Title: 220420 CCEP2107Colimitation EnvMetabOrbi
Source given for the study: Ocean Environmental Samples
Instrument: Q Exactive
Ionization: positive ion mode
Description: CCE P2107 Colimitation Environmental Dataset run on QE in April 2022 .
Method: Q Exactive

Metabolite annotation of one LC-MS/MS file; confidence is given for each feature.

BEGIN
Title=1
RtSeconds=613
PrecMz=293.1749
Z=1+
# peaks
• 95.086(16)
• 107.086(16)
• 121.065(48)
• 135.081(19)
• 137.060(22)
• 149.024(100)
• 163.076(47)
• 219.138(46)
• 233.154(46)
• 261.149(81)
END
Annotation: Likely formula C17H24O4 ([M+H]+, ion C17H25O4+). Estimated probability 0.91.
Peak formulas, by exact mass: 261.149 = C16H21O3+ | 233.154 = C15H21O2+ | 219.138 = C14H19O2+ | 163.076 = C10H11O2+ | 149.024 = C8H5O3+ | 137.060 = C8H9O2+ | 135.081 = C9H11O+ | 121.065 = C8H9O+ | 107.086 = C8H11+ | 95.086 = C7H11+

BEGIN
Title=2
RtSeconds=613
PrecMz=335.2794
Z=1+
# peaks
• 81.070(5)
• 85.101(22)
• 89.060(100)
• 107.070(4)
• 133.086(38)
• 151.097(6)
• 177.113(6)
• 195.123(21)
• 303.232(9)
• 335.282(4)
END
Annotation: Likely formula C18H38O5 ([M+H]+, ion C18H39O5+). Class: Organooxygen compounds. Estimated probability 0.96.
Structure candidates for C18H38O5 [M+H]+, most likely first: 2-[2-[2-(2-decoxyethoxy)ethoxy]ethoxy]ethanol, CCCCCCCCCCOCCOCCOCCOCCO 30% | 2-[2-[2-[2-(3-methylnonoxy)ethoxy]ethoxy]ethoxy]ethanol, CCCCCCC(C)CCOCCOCCOCCOCCO 7% | 2-[2-[2-[2-(8-methylnonoxy)ethoxy]ethoxy]ethoxy]ethanol, CC(C)CCCCCCCOCCOCCOCCOCCO 6% | 2-[2-[2-[2-(7-methylnonoxy)ethoxy]ethoxy]ethoxy]ethanol, CCC(C)CCCCCCOCCOCCOCCOCCO 3% | none of these 54%
Peak formulas, by exact mass: 335.282 = precursor | 195.123 = C8H19O5+ | 151.097 = C6H15O4+ | 107.070 = C4H11O3+ | 85.101 = C6H13+ | 81.070 = C6H9+

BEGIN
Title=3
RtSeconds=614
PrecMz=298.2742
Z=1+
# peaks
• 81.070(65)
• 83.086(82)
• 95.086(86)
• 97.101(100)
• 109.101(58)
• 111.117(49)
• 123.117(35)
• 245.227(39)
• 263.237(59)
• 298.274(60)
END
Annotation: Ion formula C18H36NO2+; adduct and structure open. Class: Fatty Acyls. Estimated probability 1.00.
Peak formulas, by exact mass: 298.274 = precursor | 263.237 = C18H31O+ | 245.227 = C18H29+ | 123.117 = C9H15+ | 111.117 = C8H15+ | 109.101 = C8H13+ | 97.101 = C7H13+ | 95.086 = C7H11+ | 83.086 = C6H11+ | 81.070 = C6H9+

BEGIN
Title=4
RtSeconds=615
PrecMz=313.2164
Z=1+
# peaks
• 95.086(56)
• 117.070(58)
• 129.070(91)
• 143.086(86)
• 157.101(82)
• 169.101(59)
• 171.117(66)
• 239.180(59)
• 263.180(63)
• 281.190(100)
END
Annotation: Ion formula C21H29O2+; adduct and structure open. Estimated probability 1.00.
Peak formulas, by exact mass: 281.190 = C20H25O+ | 263.180 = C20H23+ | 239.180 = C18H23+ | 171.117 = C13H15+ | 169.101 = C13H13+ | 157.101 = C12H13+ | 143.086 = C11H11+ | 129.070 = C10H9+ | 117.070 = C9H9+ | 95.086 = C7H11+

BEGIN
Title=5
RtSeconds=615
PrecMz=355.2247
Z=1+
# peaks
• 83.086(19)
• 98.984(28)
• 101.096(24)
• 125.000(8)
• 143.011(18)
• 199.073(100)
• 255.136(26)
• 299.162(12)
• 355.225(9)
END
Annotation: Likely formula C16H35O6P ([M+H]+, ion C16H36O6P+). Class: Organic phosphoric acids and derivatives. Estimated probability 0.99.
Structure candidates for C16H35O6P [M+H]+, most likely first: CCCCOCCOP(=O)(OCCCC)OCCOCCCC (in silico) 22% | none of these 78%
Peak formulas, by exact mass: 355.225 = precursor | 299.162 = C12H28O6P+ | 255.136 = C10H24O5P+ | 199.073 = C6H16O5P+ | 143.011 = C2H8O5P+ | 125.000 = C2H6O4P+ | 101.096 = C6H13O+ | 98.984 = H4O4P+ | 83.086 = C6H11+
